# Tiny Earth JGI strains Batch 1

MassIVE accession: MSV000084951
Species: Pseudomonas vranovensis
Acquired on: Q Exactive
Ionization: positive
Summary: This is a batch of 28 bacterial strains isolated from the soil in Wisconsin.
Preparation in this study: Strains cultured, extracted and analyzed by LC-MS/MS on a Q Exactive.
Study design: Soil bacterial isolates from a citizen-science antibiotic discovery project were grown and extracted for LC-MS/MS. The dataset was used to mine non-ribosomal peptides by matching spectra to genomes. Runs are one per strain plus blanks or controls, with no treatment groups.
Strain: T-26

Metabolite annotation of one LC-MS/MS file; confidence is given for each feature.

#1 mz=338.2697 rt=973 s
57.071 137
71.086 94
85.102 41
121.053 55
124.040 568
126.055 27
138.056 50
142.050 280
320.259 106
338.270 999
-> Ion C20H36NO3+, likely [M+H]+ of C20H35NO3; structure open. Estimated probability 0.95.
Annotated peaks: m/z 57.071 C4H9+ | m/z 71.086 C5H11+ | m/z 85.102 C6H13+ | m/z 124.040 C6H6NO2+ | m/z 126.055 C6H8NO2+ | m/z 138.056 C7H8NO2+ | m/z 142.050 C6H8NO3+ | m/z 320.259 C20H34NO2+ | m/z 338.270 C20H36NO3+ precursor

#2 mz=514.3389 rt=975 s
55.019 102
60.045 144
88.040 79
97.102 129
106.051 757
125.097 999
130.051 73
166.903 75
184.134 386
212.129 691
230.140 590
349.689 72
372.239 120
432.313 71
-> Ion C27H48NO8+, likely [M+H]+ of C27H47NO8; structure open. Likely class: Carboxylic acids and derivatives. Estimated probability 0.98.
Annotated peaks: m/z 55.019 C3H3O+ | m/z 60.045 C2H6NO+ | m/z 88.040 C3H6NO2+ | m/z 97.102 C7H13+ | m/z 106.051 C3H8NO3+ | m/z 125.097 C8H13O+ | m/z 130.051 C5H8NO3+ | m/z 184.134 C10H18NO2+ | m/z 212.129 C11H18NO3+ | m/z 230.140 C11H20NO4+ | m/z 372.239 C19H34NO6+ | m/z 432.313 C26H42NO4+

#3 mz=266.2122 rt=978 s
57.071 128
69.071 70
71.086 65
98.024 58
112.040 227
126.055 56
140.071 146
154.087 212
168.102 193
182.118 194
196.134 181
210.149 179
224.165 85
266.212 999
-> The ion is C16H28NO2+. Estimated probability 0.98.
Annotated peaks: m/z 57.071 C4H9+ | m/z 69.071 C5H9+ | m/z 71.086 C5H11+ | m/z 98.024 C4H4NO2+ | m/z 112.040 C5H6NO2+ | m/z 126.055 C6H8NO2+ | m/z 140.071 C7H10NO2+ | m/z 154.087 C8H12NO2+ | m/z 168.102 C9H14NO2+ | m/z 182.118 C10H16NO2+ | m/z 196.134 C11H18NO2+ | m/z 210.149 C12H20NO2+ | m/z 224.165 C13H22NO2+ | m/z 266.212 C16H28NO2+ precursor

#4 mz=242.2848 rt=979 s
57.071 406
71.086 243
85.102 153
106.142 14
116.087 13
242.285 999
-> The ion is C16H36N+. Likely class: Organonitrogen compounds. Estimated probability 1.00.
Annotated peaks: m/z 57.071 C4H9+ | m/z 71.086 C5H11+ | m/z 85.102 C6H13+ | m/z 242.285 C16H36N+ precursor

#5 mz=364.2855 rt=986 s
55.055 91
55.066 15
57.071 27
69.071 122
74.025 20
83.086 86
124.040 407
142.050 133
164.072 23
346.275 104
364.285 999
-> The ion is C22H38NO3+. Estimated probability 0.99.
Annotated peaks: m/z 55.055 C4H7+ | m/z 57.071 C4H9+ | m/z 69.071 C5H9+ | m/z 74.025 C2H4NO2+ | m/z 83.086 C6H11+ | m/z 124.040 C6H6NO2+ | m/z 142.050 C6H8NO3+ | m/z 346.275 C22H36NO2+ | m/z 364.285 C22H38NO3+ precursor

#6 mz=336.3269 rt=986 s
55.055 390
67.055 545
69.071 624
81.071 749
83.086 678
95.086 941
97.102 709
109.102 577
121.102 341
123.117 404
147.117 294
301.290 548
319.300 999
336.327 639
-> The ion is C22H42NO+. Estimated probability 0.99.
Annotated peaks: m/z 55.055 C4H7+ | m/z 67.055 C5H7+ | m/z 69.071 C5H9+ | m/z 81.071 C6H9+ | m/z 83.086 C6H11+ | m/z 95.086 C7H11+ | m/z 97.102 C7H13+ | m/z 109.102 C8H13+ | m/z 121.102 C9H13+ | m/z 123.117 C9H15+ | m/z 147.117 C11H15+ | m/z 301.290 C22H37+ | m/z 319.300 C22H39O+ | m/z 336.327 C22H42NO+ precursor

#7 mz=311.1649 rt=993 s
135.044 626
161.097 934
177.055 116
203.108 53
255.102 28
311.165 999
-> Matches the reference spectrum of Avobenzone. Formula C20H22O3, ion [M+H]+, structure c1cc(C(=O)CC(=O)c2ccc(C(C)(C)C)cc2)ccc1OC. Regioisomers cannot be ruled out by MS2. Class: Phenylpropanoids and polyketides > Linear 1,3-diarylpropanoids.
Annotated peaks: m/z 135.044 C8H7O2+ methylenedioxybenzyl or methoxybenzoyl | m/z 161.097 C11H13O+ from *C(=O)c1ccc(C(C)(C)C)cc1 | m/z 177.055 C10H9O3+ from *C(=O)CC(=O)c1ccc(OC)cc1 | m/z 203.108 C13H15O2+ from *C(=O)CC(=O)c1ccc(C(C)(C)C)cc1 | m/z 255.102 C16H15O3+ from *c1ccc(C(=O)CC(=O)c2ccc(OC)cc2)cc1 | m/z 311.165 C20H23O3+ precursor

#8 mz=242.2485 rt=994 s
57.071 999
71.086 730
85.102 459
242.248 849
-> The ion is C15H32NO+. Estimated probability 1.00.
Annotated peaks: m/z 57.071 C4H9+ | m/z 71.086 C5H11+ | m/z 85.102 C6H13+ | m/z 242.248 C15H32NO+ precursor
